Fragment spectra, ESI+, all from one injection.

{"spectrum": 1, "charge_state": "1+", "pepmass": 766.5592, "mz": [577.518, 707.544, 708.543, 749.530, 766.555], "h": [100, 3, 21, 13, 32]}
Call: Level 3: PG 34:1 | C40H77O10P | [M+NH4]+. Only the total of carbons and double bonds is known. Elutes at 5.9 min.
Peak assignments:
766.555 C40H81NO10P+ precursor
749.530 C40H78O10P+ loss of NH3
577.518 C37H69O4+

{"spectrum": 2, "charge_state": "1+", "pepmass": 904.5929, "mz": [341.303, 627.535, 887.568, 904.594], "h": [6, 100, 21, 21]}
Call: Ion C47H87NO13P+, likely [M+NH4]+ of C47H83O13P; structure open. Class: Glycerophospholipids. Elutes at 6.0 min.
Peak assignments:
904.594 C47H87NO13P+ precursor
887.568 C47H84O13P+ loss of NH3
627.535 C41H71O4+
341.303 C21H41O3+

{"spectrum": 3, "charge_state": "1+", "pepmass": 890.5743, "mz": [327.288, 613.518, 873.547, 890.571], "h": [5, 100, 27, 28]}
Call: Ion C46H85NO13P+, likely [M+NH4]+ of C46H81O13P; structure open. Class: Glycerophospholipids. Elutes at 5.6 min.
Peak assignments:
890.571 C46H85NO13P+ precursor
873.547 C46H82O13P+ loss of NH3
613.518 C40H69O4+
327.288 C20H39O3+

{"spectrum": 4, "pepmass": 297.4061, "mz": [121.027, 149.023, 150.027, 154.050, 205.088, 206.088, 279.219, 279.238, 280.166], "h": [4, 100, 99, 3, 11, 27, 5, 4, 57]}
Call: No confident match or formula. Elutes at 5.8 min.

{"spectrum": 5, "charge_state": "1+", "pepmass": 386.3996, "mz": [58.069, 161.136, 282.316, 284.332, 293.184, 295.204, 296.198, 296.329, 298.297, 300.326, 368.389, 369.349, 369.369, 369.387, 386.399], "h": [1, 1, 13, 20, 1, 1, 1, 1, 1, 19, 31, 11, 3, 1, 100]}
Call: The ion is C24H52NO2+. Elutes at 6.0 min.
Peak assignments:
386.399 C24H52NO2+ precursor
368.389 C24H50NO+ loss of H2O
300.326 C19H42NO+ loss of C5H10O
284.332 C19H42N+
282.316 C19H40N+

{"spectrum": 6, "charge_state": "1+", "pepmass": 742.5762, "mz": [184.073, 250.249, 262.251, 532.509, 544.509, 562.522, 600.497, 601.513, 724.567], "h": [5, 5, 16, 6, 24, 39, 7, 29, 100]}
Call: Ion C42H80NO9+, likely [M+H]+ of C42H79NO9; structure open. Class: Sphingolipids. Elutes at 6.1 min.
Peak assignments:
724.567 C42H78NO8+ loss of H2O
562.522 C36H68NO3+
544.509 C36H66NO2+
532.509 C35H66NO2+
262.251 C18H32N+

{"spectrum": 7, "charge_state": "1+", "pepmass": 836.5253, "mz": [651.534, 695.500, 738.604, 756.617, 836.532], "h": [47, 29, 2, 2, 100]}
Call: phosphatidylethanolamine; PE 44:12; C49H74NO8P; [M+H]+. Sum composition; the individual chains are not resolved. Elutes at 5.8 min.
Peak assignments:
651.534 C43H71O4+

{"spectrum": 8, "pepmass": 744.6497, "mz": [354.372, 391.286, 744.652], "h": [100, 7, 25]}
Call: Unassigned. Elutes at 5.6 min.

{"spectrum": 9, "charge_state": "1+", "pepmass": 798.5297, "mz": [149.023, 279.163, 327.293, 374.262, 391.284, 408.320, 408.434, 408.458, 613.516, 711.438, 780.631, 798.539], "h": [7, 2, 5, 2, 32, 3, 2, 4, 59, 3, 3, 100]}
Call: Fragments are those of a phosphatidylserine. Mass fits PS 37:4, C43H76NO10P, as [M+H]+. Elutes at 5.7 min.
Peak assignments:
613.516 C40H69O4+
408.458 C28H58N+
391.284 C24H39O4+
149.023 C8H5O3+

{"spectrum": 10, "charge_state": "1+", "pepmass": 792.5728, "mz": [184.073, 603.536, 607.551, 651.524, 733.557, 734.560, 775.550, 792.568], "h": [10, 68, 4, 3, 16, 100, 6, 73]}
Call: phosphatidylglycerol (or its isomer BMP); PG 36:2; C42H79O10P; [M+NH4]+. Elutes at 6.0 min.
Peak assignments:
792.568 C42H83NO10P+ precursor
775.550 C42H80O10P+ loss of NH3
603.536 C39H71O4+

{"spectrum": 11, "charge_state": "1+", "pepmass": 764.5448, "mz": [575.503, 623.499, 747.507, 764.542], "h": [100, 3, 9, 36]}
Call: PG 34:2, C40H75O10P, [M+NH4]+; phosphatidylglycerol (or its isomer BMP) by its class-specific fragments. Only the total of carbons and double bonds is known. Elutes at 5.5 min.
Peak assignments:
764.542 C40H79NO10P+ precursor
575.503 C37H67O4+

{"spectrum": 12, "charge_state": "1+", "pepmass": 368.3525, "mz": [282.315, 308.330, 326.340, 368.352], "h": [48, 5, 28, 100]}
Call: The ion is C23H46NO2+. Elutes at 5.6 min.
Peak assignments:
368.352 C23H46NO2+ precursor
326.340 C21H44NO+ loss of C2H2O
308.330 C21H42N+ loss of C2H4O2
282.315 C19H40N+ loss of C4H6O2

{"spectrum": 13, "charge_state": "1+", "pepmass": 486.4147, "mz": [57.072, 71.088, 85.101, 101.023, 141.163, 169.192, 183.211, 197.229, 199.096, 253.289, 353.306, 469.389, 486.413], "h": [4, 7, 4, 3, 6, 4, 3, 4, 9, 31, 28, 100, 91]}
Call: Ion C28H56NO5+, likely [M+NH4]+ of C28H52O5; structure open. Elutes at 5.8 min.
Peak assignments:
486.413 C28H56NO5+ precursor
469.389 C28H53O5+ loss of NH3
353.306 C22H41O3+
253.289 C18H37+
199.096 C10H15O4+
141.163 C10H21+
85.101 C6H13+

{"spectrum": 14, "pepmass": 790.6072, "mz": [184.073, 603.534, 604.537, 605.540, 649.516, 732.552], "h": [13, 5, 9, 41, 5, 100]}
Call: Unknown. Elutes at 6.1 min.

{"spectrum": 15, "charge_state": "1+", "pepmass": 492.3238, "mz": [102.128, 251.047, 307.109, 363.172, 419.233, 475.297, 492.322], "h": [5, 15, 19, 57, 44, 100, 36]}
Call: Ion C28H47NO4P+, likely [M+NH4]+ of C28H43O4P; structure open. Class: Organic phosphoric acids and derivatives. Elutes at 5.7 min.
Peak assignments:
492.322 C28H47NO4P+ precursor
475.297 C28H44O4P+ loss of NH3
419.233 C24H36O4P+ loss of C4H11N
363.172 C20H28O4P+
307.109 C16H20O4P+
Candidates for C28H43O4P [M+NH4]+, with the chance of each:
bis(2,4-ditert-butylphenyl) hydrogen phosphate, CC(C)(C)c1ccc(OP(=O)(O)Oc2ccc(C(C)(C)C)cc2C(C)(C)C)c(C(C)(C)C)c1 0.63
something else 0.37

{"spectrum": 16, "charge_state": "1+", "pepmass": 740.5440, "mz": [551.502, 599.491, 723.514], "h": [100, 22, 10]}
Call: phosphatidylglycerol (or its isomer BMP); PG 32:0; C38H75O10P; [M+NH4]+. Elutes at 5.8 min.
Peak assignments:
723.514 C38H76O10P+ loss of NH3
551.502 C35H67O4+

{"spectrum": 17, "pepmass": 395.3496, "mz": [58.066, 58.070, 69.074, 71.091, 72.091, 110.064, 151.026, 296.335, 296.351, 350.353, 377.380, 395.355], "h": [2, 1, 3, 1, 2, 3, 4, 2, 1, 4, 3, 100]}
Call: Not annotated. Elutes at 5.3 min.

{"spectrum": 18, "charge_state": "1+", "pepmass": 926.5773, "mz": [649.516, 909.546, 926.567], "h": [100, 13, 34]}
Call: PI 40:7, C49H81O13P, [M+NH4]+; phosphatidylinositol by its class-specific fragments. Elutes at 5.3 min.
Peak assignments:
926.567 C49H85NO13P+ precursor
909.546 C49H82O13P+ loss of NH3

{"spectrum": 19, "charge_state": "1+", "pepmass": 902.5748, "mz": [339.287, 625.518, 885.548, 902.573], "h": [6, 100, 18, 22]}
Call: Ion C47H85NO13P+, likely [M+NH4]+ of C47H81O13P; structure open. Elutes at 5.4 min.
Peak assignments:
902.573 C47H85NO13P+ precursor
885.548 C47H82O13P+ loss of NH3
339.287 C21H39O3+

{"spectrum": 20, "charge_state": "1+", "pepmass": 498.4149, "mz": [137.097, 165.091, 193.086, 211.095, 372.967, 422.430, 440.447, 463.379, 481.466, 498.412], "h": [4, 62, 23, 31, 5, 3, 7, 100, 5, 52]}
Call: Ion C29H56NO5+, likely [M+NH4]+ of C29H52O5; structure open. Elutes at 5.5 min.
Peak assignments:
498.412 C29H56NO5+ precursor
463.379 C29H51O4+ loss of H2O + NH3
211.095 C11H15O4+
193.086 C11H13O3+
165.091 C10H13O2+
137.097 C9H13O+

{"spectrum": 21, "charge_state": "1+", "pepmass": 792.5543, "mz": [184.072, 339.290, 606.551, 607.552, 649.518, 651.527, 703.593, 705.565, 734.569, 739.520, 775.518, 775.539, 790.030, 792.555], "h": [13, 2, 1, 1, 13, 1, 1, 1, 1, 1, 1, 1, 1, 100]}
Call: Precursor ion composition C45H79NO8P+; no structure assigned. Elutes at 5.8 min.
Peak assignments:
792.555 C45H79NO8P+ precursor
339.290 C21H39O3+
184.072 C5H15NO4P+

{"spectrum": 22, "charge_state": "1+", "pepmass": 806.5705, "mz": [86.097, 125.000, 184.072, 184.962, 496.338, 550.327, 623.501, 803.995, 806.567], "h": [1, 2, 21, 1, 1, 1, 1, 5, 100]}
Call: Lipid: PC 38:6 (C46H80NO8P, [M+H]+). Elutes at 6.1 min.
Peak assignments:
806.567 C46H81NO8P+ precursor
184.072 C5H15NO4P+
125.000 C2H6O4P+

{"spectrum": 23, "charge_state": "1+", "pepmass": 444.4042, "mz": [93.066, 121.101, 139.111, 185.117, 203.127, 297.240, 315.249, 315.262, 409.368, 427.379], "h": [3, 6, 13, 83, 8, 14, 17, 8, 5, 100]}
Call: The ion is C26H54NO4+. Class: Fatty Acyls. Elutes at 5.5 min.
Peak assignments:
427.379 C26H51O4+ loss of NH3
409.368 C26H49O3+ loss of H2O + NH3
203.127 C10H19O4+
185.117 C10H17O3+
139.111 C9H15O+
121.101 C9H13+

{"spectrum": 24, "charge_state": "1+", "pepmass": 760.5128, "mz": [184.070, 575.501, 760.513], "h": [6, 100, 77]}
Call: PS 34:2, C40H74NO10P, [M+H]+; phosphatidylserine by its class-specific fragments. Only the total of carbons and double bonds is known. Elutes at 5.4 min.
Peak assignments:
760.513 C40H75NO10P+ precursor
575.501 C37H67O4+

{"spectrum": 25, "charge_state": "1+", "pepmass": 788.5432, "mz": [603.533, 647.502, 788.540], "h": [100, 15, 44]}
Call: [M+H]+ of PS 36:2, C42H78NO10P (rule-based lipid annotation). Sum composition; the individual chains are not resolved. Elutes at 5.9 min.
Peak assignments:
788.540 C42H79NO10P+ precursor
647.502 C36H72O7P+
603.533 C39H71O4+

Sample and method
Sample origin: Mus musculus
Study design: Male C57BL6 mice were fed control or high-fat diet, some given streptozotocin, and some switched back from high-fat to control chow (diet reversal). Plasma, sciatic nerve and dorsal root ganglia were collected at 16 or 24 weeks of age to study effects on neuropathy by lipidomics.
This injection: strain: C57BL/6; material: dorsal root ganglia; time: 16 weeks of age; treatment: high-fat diet plus streptozotocin
Dataset: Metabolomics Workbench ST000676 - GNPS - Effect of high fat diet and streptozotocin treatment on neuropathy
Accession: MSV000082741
